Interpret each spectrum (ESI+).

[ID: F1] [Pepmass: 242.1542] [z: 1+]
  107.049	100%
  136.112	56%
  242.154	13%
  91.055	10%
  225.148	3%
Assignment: The ion is C16H20NO+. Likely class: Benzene and substituted derivatives. Confidence 1.00. RT 181 s.
Fragment ions: m/z 242.154 precursor | m/z 136.112 C9H14N+ (loss of C7H6O) | m/z 107.049 C7H7O+ (loss of C9H13N) | m/z 91.055 C7H7+ (loss of C9H13NO)

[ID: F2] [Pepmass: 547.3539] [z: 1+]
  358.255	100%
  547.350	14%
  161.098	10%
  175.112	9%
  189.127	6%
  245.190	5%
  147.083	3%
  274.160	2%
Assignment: No annotation. RT 196 s.

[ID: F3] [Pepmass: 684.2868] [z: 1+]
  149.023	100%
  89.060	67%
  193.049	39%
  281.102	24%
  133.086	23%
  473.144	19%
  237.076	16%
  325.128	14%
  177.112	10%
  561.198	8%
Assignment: Ion C32H46NO15+, likely [M+NH4]+ of C32H42O15; structure open. Likely class: Benzene and substituted derivatives. Confidence 0.95. RT 192 s.
Fragment ions: m/z 325.128 C16H21O7+ | m/z 281.102 C14H17O6+ | m/z 237.076 C12H13O5+ | m/z 193.049 C10H9O4+ | m/z 177.112 C8H17O4+ | m/z 149.023 C8H5O3+ | m/z 133.086 C6H13O3+ | m/z 89.060 C4H9O2+
Structure candidates for C32H42O15 [M+NH4]+, most likely first: 0.16 O=C(OCCOCCO)c1ccccc1C(=O)OCCOCCOC(=O)c1ccccc1C(=O)OCCOCCOCCOCCO (in silico) | 0.84 none of these

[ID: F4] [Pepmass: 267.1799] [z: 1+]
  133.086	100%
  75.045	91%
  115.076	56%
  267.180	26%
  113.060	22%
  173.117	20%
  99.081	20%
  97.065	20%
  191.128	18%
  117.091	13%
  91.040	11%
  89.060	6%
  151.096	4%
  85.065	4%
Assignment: The ion is C12H27O6+. Confidence 1.00. RT 192 s.
Fragment ions: m/z 267.180 precursor | m/z 191.128 C9H19O4+ (loss of C3H8O2) | m/z 173.117 C9H17O3+ (loss of C3H10O3) | m/z 133.086 C6H13O3+ (loss of C6H14O3) | m/z 117.091 C6H13O2+ (loss of C6H14O4) | m/z 115.076 C6H11O2+ (loss of C6H16O4) | m/z 113.060 C6H9O2+ (loss of C6H18O4) | m/z 99.081 C6H11O+ (loss of C6H16O5) | m/z 97.065 C6H9O+ (loss of C6H18O5) | m/z 91.040 C3H7O3+ (loss of C9H20O3) | m/z 89.060 C4H9O2+ (loss of C8H18O4) | m/z 75.045 C3H7O2+ (loss of C9H20O4)

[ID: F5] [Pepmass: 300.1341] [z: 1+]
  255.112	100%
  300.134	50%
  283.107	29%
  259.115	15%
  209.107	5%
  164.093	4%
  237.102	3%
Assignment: Ion C16H18N3O3+, likely [M+H]+ of C16H17N3O3; structure open. Confidence 0.90. RT 174 s.
Fragment ions: m/z 300.134 precursor | m/z 283.107 C16H15N2O3+ (loss of NH3) | m/z 255.112 C15H15N2O2+ (loss of CH3NO) | m/z 209.107 C14H13N2+ (loss of C2H5NO3)

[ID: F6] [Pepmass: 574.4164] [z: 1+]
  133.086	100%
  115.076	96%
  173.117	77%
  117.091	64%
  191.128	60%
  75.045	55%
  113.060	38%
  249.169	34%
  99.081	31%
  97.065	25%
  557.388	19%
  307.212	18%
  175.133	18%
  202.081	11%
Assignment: Ion C27H60NO11+, likely [M+NH4]+ of C27H56O11; structure open. Confidence 0.95. RT 180 s.
Fragment ions: m/z 557.388 C27H57O11+ (loss of NH3) | m/z 307.212 C15H31O6+ | m/z 249.169 C12H25O5+ | m/z 191.128 C9H19O4+ | m/z 175.133 C9H19O3+ | m/z 173.117 C9H17O3+ | m/z 133.086 C6H13O3+ | m/z 117.091 C6H13O2+ | m/z 115.076 C6H11O2+ | m/z 113.060 C6H9O2+ | m/z 99.081 C6H11O+ | m/z 97.065 C6H9O+ | m/z 75.045 C3H7O2+

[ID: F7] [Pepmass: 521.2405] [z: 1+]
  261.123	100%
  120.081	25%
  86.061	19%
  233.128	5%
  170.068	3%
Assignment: The ion is C28H33N4O6+. Likely class: Carboxylic acids and derivatives. Confidence 1.00. RT 198 s.
Fragment ions: m/z 261.123 C14H17N2O3+ | m/z 233.128 C13H17N2O2+ | m/z 120.081 C8H10N+ | m/z 86.061 C4H8NO+

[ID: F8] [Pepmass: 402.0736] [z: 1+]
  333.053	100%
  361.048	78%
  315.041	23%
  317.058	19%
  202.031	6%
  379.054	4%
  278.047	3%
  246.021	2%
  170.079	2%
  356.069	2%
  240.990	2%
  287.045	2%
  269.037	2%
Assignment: Precursor ion composition C16H15F3N3O4S+; no structure assigned. RT 188 s.
Fragment ions: m/z 361.048 C14H12F3N2O4S+ (loss of C2H3N) | m/z 333.053 C13H12F3N2O3S+ (loss of C3H3NO)

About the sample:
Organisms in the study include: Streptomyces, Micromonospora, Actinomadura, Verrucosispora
Acquired on: Q Exactive
Sample metadata: time: 7 days; method: Q Exactive, C18, positive mode; strain: PTE-002; material: bacterial culture crude extract; extract: ethyl acetate; medium: medium A1
Title: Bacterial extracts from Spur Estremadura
